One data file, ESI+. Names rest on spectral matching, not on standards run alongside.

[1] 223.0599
strong (>30%): 223.060 [precursor]
medium (5-30%): 105.033 [C7H5O+ (C4H6O4 lost)] 205.049 [C11H9O4+ (H2O lost)] 190.025 [C10H6O4+•] 162.030 [C9H6O3+•] 208.037 [C10H8O5+•]
weak (<5%): 207.028 [C10H7O5+ (CH4 lost)] 163.036 179.035 121.028 [C7H5O2+ (C4H6O3 lost)] 207.050 175.038 [C10H7O3+ (CH4O2 lost)] 134.036 [C8H6O2+•] 147.044 [C9H7O2+ (C2H4O3 lost)] 204.183 107.049 [C7H7O+ (C4H4O4 lost)] 164.045 191.033 [C10H7O4+ (CH4O lost)] 133.027 206.052 165.017 [C8H5O4+ (C3H6O lost)] 209.041 135.041 186.100 181.081 205.016
Call: Ion formula C11H11O5+; adduct and structure open. Confidence 1.00. RT = 139 s

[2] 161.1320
strong (>30%): 161.132 [precursor] 105.069 [C8H9+ (C4H8 lost)]
medium (5-30%): 119.085 [C9H11+ (C3H6 lost)] 81.069 [C6H9+ (C6H8 lost)] 133.100 [C10H13+ (C2H4 lost)]
weak (<5%): 93.067 107.085 [C8H11+ (C4H6 lost)] 91.053 [C7H7+ (C5H10 lost)] 95.085 [C7H11+ (C5H6 lost)] 120.089 118.076 79.054 117.067 131.051 159.114
Call: Ion formula C12H17+; adduct and structure open. Confidence 0.99. RT = 106 s

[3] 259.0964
strong (>30%): 259.097 [precursor]
medium (5-30%): 229.049 [C13H9O4+ (C2H6 lost)] 227.070 [C14H11O3+ (CH4O lost)] 205.050 [C11H9O4+ (C4H6 lost)] 189.054 [C11H9O3+ (C4H6O lost)] 217.049 [C12H9O4+ (C3H6 lost)] 201.054 [C12H9O3+ (C3H6O lost)]
weak (<5%): 213.056 244.072 [C14H12O4+•] 230.053 243.064 [C14H11O4+ (CH4 lost)] 228.076 203.032 173.060 161.060 [C10H9O2+ (C5H6O2 lost)] 217.084 [C13H13O3+ (C2H2O lost)] 202.027 202.088 203.070 [C12H11O3+ (C3H4O lost)] 226.061 231.062 190.058 171.081 229.083 172.077 202.057
Call: Ion formula C15H15O4+; adduct and structure open. Class: Coumarins and derivatives. Confidence 1.00. RT = 187 s

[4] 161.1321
strong (>30%): 161.132 [precursor] 105.069 [C8H9+ (C4H8 lost)]
medium (5-30%): 119.085 [C9H11+ (C3H6 lost)] 133.101 [C10H13+ (C2H4 lost)] 79.055 [C6H7+ (C6H10 lost)] 81.069 [C6H9+ (C6H8 lost)]
weak (<5%): 91.053 [C7H7+ (C5H10 lost)] 107.083 131.083 117.070 [C9H9+ (C3H8 lost)] 95.085 [C7H11+ (C5H6 lost)] 106.072 159.118 120.087 93.068 90.991 116.055 133.064 120.149
Call: Ion formula C12H17+; adduct and structure open. Confidence 1.00. RT = 104 s.
Chance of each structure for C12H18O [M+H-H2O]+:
  1-ethenyl-2-methyl-5-prop-1-en-2-ylcyclohex-2-en-1-ol, C=CC1(O)CC(C(=C)C)CC=C1C, p=0.07
  CC1(C)C2CC=C(C3(O)CC3)C1C2, p=0.07
  3-(6,6-dimethyl-2-bicyclo[3.1.1]hept-2-enyl)prop-2-en-1-ol, CC1(C)C2CC=C(C=CCO)C1C2, p=0.04
  4,7-dimethyl-2,3,4,4a,5,6-hexahydronaphthalen-2-ol, CC1=CC2=CC(O)CC(C)C2CC1, p=0.03
  not listed, p=0.79

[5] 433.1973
strong (>30%): 134.060 [C8H8NO+] 433.198 [precursor]
medium (5-30%): 296.113 [C14H18NO6+ (C8H11NO lost)] 135.063 121.064 [C8H9O+] 152.070 [C8H10NO2+] 116.049 [C8H6N+]
weak (<5%): 274.073 138.091 [C8H12NO+] 242.118
Call: Ion C22H29N2O7+, likely [M+H]+ of C22H28N2O7; structure open. Class: Benzene and substituted derivatives. Confidence 0.98. RT = 150 s.
Chance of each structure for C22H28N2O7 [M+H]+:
  CNc1ccccc1C(=O)OCC1OC(Oc2ccc(CCN)cc2)C(O)C(O)C1O (in silico), p=0.19
  not listed, p=0.81

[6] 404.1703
strong (>30%): 224.106 [C15H14NO+ (C6H12O6 lost)] 245.082 242.116 [C15H16NO2+ (C6H10O5 lost)] 105.033 [C7H5O+]
medium (5-30%): 167.071 [C12H9N+•] 175.039 [C10H7O3+] 246.081 227.069 [C14H11O3+ (C7H15NO4 lost)] 225.113 155.071 [C11H9N+•] 243.122 203.070 [C12H11O3+] 121.068 81.033 [C5H5O+] 147.042 229.084 185.058 217.085 [C13H13O3+ (C8H13NO4 lost)] 85.029 [C4H5O2+] 156.075 188.078
weak (<5%): 174.068 243.072 173.095 [C12H13O+] 223.096 [C12H15O4+ (C9H11NO3 lost)] 226.112 386.122 402.150 215.142 385.167 153.061 401.724 145.066 299.129 385.114 168.075
Call: Ion C21H26NO7+, likely [M+H]+ of C21H25NO7; structure open. Confidence 0.96. RT = 140 s.
Chance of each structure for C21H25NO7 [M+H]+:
  O=C(NCC(OC1OC(CO)C(O)C(O)C1O)c1ccccc1)c1ccccc1, p=0.49
  not listed, p=0.51

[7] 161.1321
strong (>30%): 161.132 [precursor] 105.069 [C8H9+ (C4H8 lost)]
medium (5-30%): 119.085 [C9H11+ (C3H6 lost)] 133.101 [C10H13+ (C2H4 lost)] 81.068
weak (<5%): 91.053 [C7H7+ (C5H10 lost)] 93.070 [C7H9+ (C5H8 lost)] 106.073 107.082 95.084 115.053 120.089 131.086 79.053
Call: Ion formula C12H17+; adduct and structure open. Confidence 0.99. RT = 105 s

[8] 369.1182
strong (>30%): 207.065 [C11H11O4+ (C6H10O5 lost)] 175.039 [C10H7O3+ (C7H14O6 lost)]
medium (5-30%): 351.108 369.119 [precursor] 147.044 [C9H7O2+] 208.069 119.049 [C8H7O+] 176.040
weak (<5%): 352.112
Call: Ion formula C17H21O9+; adduct and structure open. Class: Cinnamic acids and derivatives. Confidence 1.00. RT = 164 s

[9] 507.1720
strong (>30%): 183.065 [C9H11O4+]
medium (5-30%): 281.080 229.086 [C14H13O3+] 165.054 [C9H9O3+] 207.064 [C11H11O4+] 184.070 259.097 251.067 345.121 175.039 [C10H7O3+]
weak (<5%): 141.054 [C7H9O3+] 177.054 [C10H9O3+] 137.059 [C8H9O2+] 85.028 145.050 127.038
Call: Ion C21H31O14+, likely [M+H]+ of C21H30O14; structure open. Class: Organooxygen compounds. Confidence 0.98. RT = 118 s

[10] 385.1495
strong (>30%): 223.097 [C12H15O4+ (C6H10O5 lost)] 121.028 [C7H5O2+] 385.150 [precursor]
medium (5-30%): 367.138 [C18H23O8+ (H2O lost)] 224.101 81.034 [C5H5O+] 122.031
weak (<5%): 205.089 368.146
Call: Ion formula C18H25O9+; adduct and structure open. Confidence 0.99. RT = 150 s

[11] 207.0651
strong (>30%): 207.066 [precursor] 175.039 [C10H7O3+ (CH4O lost)] 147.043 [C9H7O2+ (C2H4O2 lost)] 119.048 [C8H7O+ (C3H4O3 lost)]
medium (5-30%): 176.043 91.055 [C7H7+ (C4H4O4 lost)] 132.019 149.022 179.069 [C10H11O3+ (CO lost)]
weak (<5%): 157.039 148.047 120.051 164.044 163.038
Call: Ion formula C11H11O4+; adduct and structure open. Class: Cinnamic acids and derivatives. Confidence 1.00. RT = 164 s

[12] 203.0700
strong (>30%): 203.070 [precursor] 175.039 [C10H7O3+ (C2H4 lost)]
medium (5-30%): 147.044 [C9H7O2+ (C3H4O lost)]
weak (<5%): 176.041 147.082 134.036 91.054 [C7H7+ (C5H4O3 lost)] 119.049 [C8H7O+ (C4H4O2 lost)] 129.071 115.054 [C9H7+ (C3H4O3 lost)] 128.063 131.046
Call: Ion C12H11O3+, likely [M+H]+ of C12H10O3; structure open. Class: Coumarins and derivatives. Confidence 0.95. RT = 127 s.
Chance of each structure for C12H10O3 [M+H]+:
  7-hydroxy-8-prop-2-enylchromen-2-one, C=CCc1c(O)ccc2ccc(=O)oc12, p=0.34
  8-methyl-8,9-dihydrofuro[2,3-h]chromen-2-one, CC1Cc2c(ccc3ccc(=O)oc23)O1, p=0.07
  6-hydroxy-5-prop-2-enylchromen-4-one, C=CCc1c(O)ccc2occc(=O)c12, p=0.05
  6-hydroxy-5-prop-2-enylchromen-2-one, C=CCc1c(O)ccc2oc(=O)ccc12, p=0.04
  7-allyloxycoumarin, C=CCOc1ccc2ccc(=O)oc2c1, p=0.04
  not listed, p=0.46

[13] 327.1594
strong (>30%): 327.159 [precursor]
medium (5-30%): 271.096 [C16H15O4+ (C4H8 lost)] 239.070 [C15H11O3+ (C5H12O lost)] 285.112 [C17H17O4+ (C3H6 lost)] 297.112 241.049 [C14H9O4+ (C6H14 lost)] 259.096 [C15H15O4+ (C5H8 lost)] 255.065 213.052 211.075 [C14H11O2+ (C6H12O2 lost)] 203.034
weak (<5%): 217.049 [C12H9O4+ (C8H14 lost)] 183.080 [C13H11O+ (C7H12O3 lost)] 225.088 240.074 253.086 [C16H13O3+ (C4H10O lost)] 260.100 298.113 227.069 [C14H11O3+ (C6H12O lost)] 256.071 185.060 [C12H9O2+ (C8H14O2 lost)] 229.050 197.094 231.065 [C13H11O4+ (C7H12 lost)] 133.030 243.099 281.081 269.119 171.082 187.075 [C12H11O2+ (C8H12O2 lost)] 243.062 286.114 80.906 226.094 257.085 205.052
Call: Ion C20H23O4+, likely [M+H]+ of C20H22O4; structure open. Confidence 0.97. RT = 165 s.
Chance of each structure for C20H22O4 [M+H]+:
  Dentatin, C=CC(C)(C)c1c2c(c(OC)c3ccc(=O)oc13)C=CC(C)(C)O2, p=0.29
  C=CC(C)(C)c1c(OC)c2c(c3ccc(=O)oc13)OC(C)(C)C=C2, p=0.17
  not listed, p=0.54

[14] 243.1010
strong (>30%): 243.101 [precursor] 189.054 [C11H9O3+ (C4H6 lost)]
medium (5-30%): 131.049 [C9H7O+ (C6H8O2 lost)] 201.053 [C12H9O3+ (C3H6 lost)] 190.059 173.061 175.039 [C10H7O3+ (C5H8 lost)] 159.044 [C10H7O2+ (C5H8O lost)] 187.036 177.055 212.082
weak (<5%): 229.085 [C14H13O3+ (CH2 lost)] 161.060 [C10H9O2+ (C5H6O lost)] 115.053 203.073 159.078 199.075 [C13H11O2+ (C2H4O lost)] 213.052 176.051 145.065 [C10H9O+ (C5H6O2 lost)] 143.048 [C10H7O+ (C5H8O2 lost)] 227.067 158.069 165.072 157.063 187.076 182.120 215.066 132.053 121.068 199.044 120.059 160.048 209.063 230.083 86.096
Call: Ion formula C15H15O3+; adduct and structure open. Class: Coumarins and derivatives. Confidence 1.00. RT = 107 s

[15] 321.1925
strong (>30%): 177.054 [C10H9O3+ (C6H16N4 lost)] 321.193 [precursor]
medium (5-30%): 145.027 [C9H5O2+ (C7H20N4O lost)] 281.078 128.117 [C6H14N3+ (C10H11NO3 lost)] 248.129 178.059
weak (<5%): 304.164 [C16H22N3O3+ (NH3 lost)] 129.101 [C6H13N2O+ (C10H12N2O2 lost)] 117.032 247.142 [C14H19N2O2+ (C2H6N2O lost)] 265.156 149.061
Call: Ion C16H25N4O3+, likely [M+H]+ of C16H24N4O3; structure open. Class: Cinnamic acids and derivatives. Confidence 0.98. RT = 111 s.
Chance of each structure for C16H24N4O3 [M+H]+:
  CN=C(N)NCCCCNC(=O)C=Cc1ccc(O)c(OC)c1 (in silico), p=0.20
  not listed, p=0.80

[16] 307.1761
strong (>30%): 307.177 [precursor] 177.054 [C10H9O3+ (C5H14N4 lost)]
medium (5-30%): 145.028 [C9H5O2+ (C6H18N4O lost)] 290.151 178.057
weak (<5%): 114.102 [C5H12N3+ (C10H11NO3 lost)] 149.058 [C9H9O2+ (C6H14N4O lost)] 248.129 131.130 117.033 [C8H5O+ (C7H18N4O2 lost)]
Call: Level 3: C15H22N4O3 | [M+H]+ | Feruloyl agmatine or isomer | COc1cc(C=CC(=O)NCCCCN=C(N)N)ccc1O. Belongs to Phenylpropanoids and polyketides / Cinnamic acids and derivatives. RT = 103 s

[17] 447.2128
strong (>30%): 134.059 [C8H8NO+] 447.213 [precursor]
medium (5-30%): 152.106 [C9H14NO+] 121.064 [C8H9O+] 135.063
weak (<5%): 116.049 [C8H6N+] 296.112 [C14H18NO6+ (C9H13NO lost)]
Call: Ion C23H31N2O7+, likely [M+H]+ of C23H30N2O7; structure open. Class: Benzene and substituted derivatives. Confidence 0.98. RT = 157 s.
Chance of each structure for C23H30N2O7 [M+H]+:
  CNCCc1ccc(OC2OC(COC(=O)c3ccccc3NC)C(O)C(O)C2O)cc1 (in silico), p=0.18
  not listed, p=0.82

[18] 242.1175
strong (>30%): 120.080 [C8H10N+ (C7H6O2 lost)]
medium (5-30%): 189.055 131.047 121.085 187.040 173.059 [C11H9O2+ (C4H7N lost)] 213.054 159.044 201.053
weak (<5%): 115.054 [C9H7+ (C6H9NO2 lost)] 175.035 161.059 [C10H9O2+ (C5H7N lost)] 117.072 155.082 172.076
Call: Ion C15H16NO2+, likely [M+H]+ of C15H15NO2; structure open. Class: Benzene and substituted derivatives. Confidence 0.95. RT = 181 s

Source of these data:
Sample origin: Citrus sinensis
MS platform: maXis 4G
Preparation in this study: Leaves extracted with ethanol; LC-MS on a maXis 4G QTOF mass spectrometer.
Extract: ethanol
Method: maXis 4G LC-MS
Material: leaf
Dataset: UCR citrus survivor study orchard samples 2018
